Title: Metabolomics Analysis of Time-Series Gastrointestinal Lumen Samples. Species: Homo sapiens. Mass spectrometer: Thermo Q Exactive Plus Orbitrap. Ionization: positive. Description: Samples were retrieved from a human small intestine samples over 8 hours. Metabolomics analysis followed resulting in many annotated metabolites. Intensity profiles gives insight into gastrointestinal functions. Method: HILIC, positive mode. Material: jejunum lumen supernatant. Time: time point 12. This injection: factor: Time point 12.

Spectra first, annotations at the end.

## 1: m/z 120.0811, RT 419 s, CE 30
strong (>30%): 120.0811 [precursor]
medium (5-30%): 93.0702 [C7H9+] 103.0545 [C8H7+]
weak (<5%): 91.0545 [C7H7+] 95.0496 118.0656
## 2: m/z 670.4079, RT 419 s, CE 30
strong (>30%): 188.0711 [C11H10NO2+] 205.0978 [C11H13N2O2+]
medium (5-30%): 146.0606 [C9H8NO+] 337.2536 [C24H33O+] 412.2856 [C26H38NO3+] 430.2955 [C26H40NO4+]
weak (<5%): 76.0396 158.0820 159.0918 209.1340 227.1441 319.2433 [C24H31+] 448.3056 466.3183
## 3: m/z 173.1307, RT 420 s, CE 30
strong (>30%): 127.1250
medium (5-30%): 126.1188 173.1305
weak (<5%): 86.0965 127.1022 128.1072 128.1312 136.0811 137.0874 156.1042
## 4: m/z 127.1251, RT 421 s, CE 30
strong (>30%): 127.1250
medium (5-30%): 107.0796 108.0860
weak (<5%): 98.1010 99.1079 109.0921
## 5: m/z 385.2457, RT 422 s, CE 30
strong (>30%): 70.0654 [C4H8N+] 229.1555 [C11H21N2O3+]
medium (5-30%): 72.0810 [C4H10N+] 127.0870 [C6H11N2O+] 155.0822 [C7H11N2O2+] 286.1772 [C13H24N3O4+] 385.2455 [precursor]
weak (<5%): 157.0975 183.1500 199.9995 229.1172 229.1781 229.1826 254.1505 286.1443 339.2395
## 6: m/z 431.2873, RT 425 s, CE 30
strong (>30%): 72.0810 [C4H10N+] 86.0966 [C5H12N+] 199.1811 [C11H23N2O+] 205.1189 [C8H17N2O4+] 227.1760 [C12H23N2O2+]
medium (5-30%): 185.1654 [C10H21N2O+] 213.1606 [C11H21N2O2+] 326.2447 [C17H32N3O3+]
weak (<5%): 106.1454 157.1890 177.9403 308.2888 338.2536 413.2849 417.2779 431.2900 [precursor]
## 7: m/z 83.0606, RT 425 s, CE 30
strong (>30%): 83.0606 [precursor]
weak (<5%): 52.9303 55.0546 56.0499 [C3H6N+]
## 8: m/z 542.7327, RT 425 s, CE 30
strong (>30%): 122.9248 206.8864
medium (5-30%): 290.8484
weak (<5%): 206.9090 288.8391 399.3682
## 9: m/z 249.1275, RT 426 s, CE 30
strong (>30%): 56.0499 [C3H6N+] 104.0531 [C4H10NS+]
medium (5-30%): 61.0110 [C2H5S+] 201.1236 [C9H17N2O3+] 249.1276 [precursor]
weak (<5%): 72.0811 [C4H10N+ valine immonium] 74.0602 [C3H8NO+] 118.0865 [C5H12NO2+] 155.1182 [C8H15N2O+] 158.1002 [C8H16NS+] 184.0981 [C9H14NO3+] 203.1223 [C9H19N2OS+] 232.1020
## 10: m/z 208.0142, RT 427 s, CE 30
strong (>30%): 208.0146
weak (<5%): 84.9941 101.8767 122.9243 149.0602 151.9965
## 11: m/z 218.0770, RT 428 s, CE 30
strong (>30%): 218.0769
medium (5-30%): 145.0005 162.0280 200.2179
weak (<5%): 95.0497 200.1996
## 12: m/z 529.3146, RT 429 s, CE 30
strong (>30%): 156.0773 [C6H10N3O2+] 529.3151 [precursor]
medium (5-30%): 86.0966 [C5H12N+] 110.0716 [C5H8N3+] 120.0811 [C8H10N+] 233.1655 [C14H21N2O+] 261.1604 [C15H21N2O2+] 269.1615 [C12H21N4O3+]
weak (<5%): 166.0620 251.1506 [C12H19N4O2+]

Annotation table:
1 (120.0811): Composition C8H10N+; not identified further. Possibly formed in the source.
2 (670.4079): Composition C37H56N3O8+; not identified further.
3 (173.1307): Not annotated.
4 (127.1251): Unknown.
5 (385.2457): Ion C18H33N4O5+, likely [M+H]+ of C18H32N4O5; structure open. Likely class: Polypeptides.
Possible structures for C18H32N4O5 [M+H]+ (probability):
CCC(C)C(NC(=O)C1CCCN1C(=O)CNC(=O)C(N)C(C)C)C(=O)O (in silico) (0.12)
CC(C)CC(NC(=O)C1CCCN1C(=O)CNC(=O)C(N)C(C)C)C(=O)O (in silico) (0.07)
not listed (0.81)
6 (431.2873): Ion C20H39N4O6+, likely [M+H]+ of C20H38N4O6; structure open.
7 (83.0606): Ion C4H7N2+, likely [M+H]+ of C4H6N2; structure open.
Possible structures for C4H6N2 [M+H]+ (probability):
Fomepizole, Cc1cn[nH]c1 (0.33)
2-Methylimidazole, Cc1ncc[nH]1 (0.09)
1-Methylimidazole, Cn1ccnc1 (0.08)
not listed (0.50)
8 (542.7327): Unknown.
9 (249.1275): met-val, C10H20N2O3S, [M+H]+, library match (level 2). SMILES CSCCC(N)C(=O)NC(C(=O)O)C(C)C
10 (208.0142): No annotation.
11 (218.0770): Not annotated.
12 (529.3146): Composition C27H41N6O5+; not identified further.
